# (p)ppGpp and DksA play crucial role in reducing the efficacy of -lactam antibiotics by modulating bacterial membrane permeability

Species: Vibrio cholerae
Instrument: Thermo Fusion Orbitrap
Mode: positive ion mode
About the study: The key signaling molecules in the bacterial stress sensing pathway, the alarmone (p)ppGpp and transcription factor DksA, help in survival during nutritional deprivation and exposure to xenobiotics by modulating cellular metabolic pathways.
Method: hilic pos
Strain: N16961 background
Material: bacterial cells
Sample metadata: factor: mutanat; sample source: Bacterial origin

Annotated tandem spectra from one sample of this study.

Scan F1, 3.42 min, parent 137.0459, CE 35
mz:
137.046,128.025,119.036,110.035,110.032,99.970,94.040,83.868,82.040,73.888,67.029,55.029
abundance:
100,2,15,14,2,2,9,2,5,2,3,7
Level 3: C5H4N4O | [M+H]+ | Hypoxanthine or isomer | O=c1[nH]cnc2[nH]cnc12.
Assigned peaks: m/z 137.046 C5H5N4O+ precursor; m/z 119.036 C5H3N4+ loss of H2O; m/z 110.035 C4H4N3O+ loss of HCN; m/z 94.040 C4H4N3+ loss of HNCO; m/z 82.040 C3H4N3+ loss of C2HNO; m/z 67.029 C3H3N2+ loss of C2H2N2O; m/z 55.029 C2H3N2+ loss of C3H2N2O

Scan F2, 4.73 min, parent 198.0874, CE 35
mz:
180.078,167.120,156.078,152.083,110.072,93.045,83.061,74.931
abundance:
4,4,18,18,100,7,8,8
[M+H]+, C8H11N3O3, CC(=O)NC(Cc1c[nH]cn1)C(=O)O, N-Acetylhistidine [level 2].
Assigned peaks: m/z 156.078 C6H10N3O2+ loss of C2H2O; m/z 152.083 C7H10N3O+ loss of CH2O2; m/z 110.072 C5H8N3+ histidine immonium; m/z 93.045 C5H5N2+; m/z 83.061 C4H7N2+

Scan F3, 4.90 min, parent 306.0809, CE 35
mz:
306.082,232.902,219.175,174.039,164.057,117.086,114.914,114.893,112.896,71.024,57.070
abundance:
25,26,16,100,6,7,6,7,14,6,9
Likely formula C10H13N5O5 ([M+Na]+, ion C10H13N5NaO5+). (p = 0.95).
Structure candidates for C10H13N5O5 [M+Na]+, most likely first: Guanosine, Nc1nc2c(ncn2C2OC(CO)C(O)C2O)c(=O)[nH]1 (23%); Crotonoside, Nc1nc(O)nc2c1ncn2C1OC(CO)C(O)C1O (4%); 9-pentofuranosyl-9H-purin-6-amine 1-oxide, N=c1c2ncn(C3OC(CO)C(O)C3O)c2ncn1O (4%); not listed (69%)
Assigned peaks: m/z 306.082 C10H13N5NaO5+ precursor; m/z 174.039 C5H5N5NaO+; m/z 164.057 C6H6N5O+; m/z 71.024 C2H3N2O+; m/z 57.070 C4H9+

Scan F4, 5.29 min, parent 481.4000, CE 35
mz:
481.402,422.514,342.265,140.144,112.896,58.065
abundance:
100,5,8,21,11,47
Likely formula C28H52N2O4 ([M+H]+, ion C28H53N2O4+). Likely class: Fatty Acyls. (p = 0.98).
Structure candidates for C28H52N2O4 [M+H]+, most likely first: Bis(2,2,6,6-tetramethyl-4-piperidyl)sebacate, CC1(C)CC(OC(=O)CCCCCCCCC(=O)OC2CC(C)(C)NC(C)(C)C2)CC(C)(C)N1 (21%); CC1(C)CC(OC(=O)C(CCCCCCCC(=O)O)C2CC(C)(C)NC(C)(C)C2)CC(C)(C)N1 (5%); CCCCCCCC(C(=O)OC1CC(C)(C)NC(C)(C)C1)C(=O)OC1CC(C)(C)NC(C)(C)C1 (4%); not listed (70%)
Assigned peaks: m/z 481.402 C28H53N2O4+ precursor; m/z 342.265 C19H36NO4+; m/z 140.144 C9H18N+; m/z 58.065 C3H8N+

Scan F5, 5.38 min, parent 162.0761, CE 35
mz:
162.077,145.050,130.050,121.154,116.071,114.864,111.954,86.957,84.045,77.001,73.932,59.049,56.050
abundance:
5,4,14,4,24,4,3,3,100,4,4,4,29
Formula C6H11NO4, ion [M+H]+. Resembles Glutamic acid gamma methyl ester (NC(CCC(=O)OC)C(=O)O) but not peak for peak; possibly an isomer.
Assigned peaks: m/z 162.077 C6H12NO4+ precursor; m/z 145.050 C6H9O4+ loss of NH3; m/z 130.050 C5H8NO3+ loss of CH4O; m/z 116.071 C5H10NO2+ loss of CH2O2; m/z 84.045 C4H6NO+ loss of C2H6O3; m/z 56.050 C3H6N+
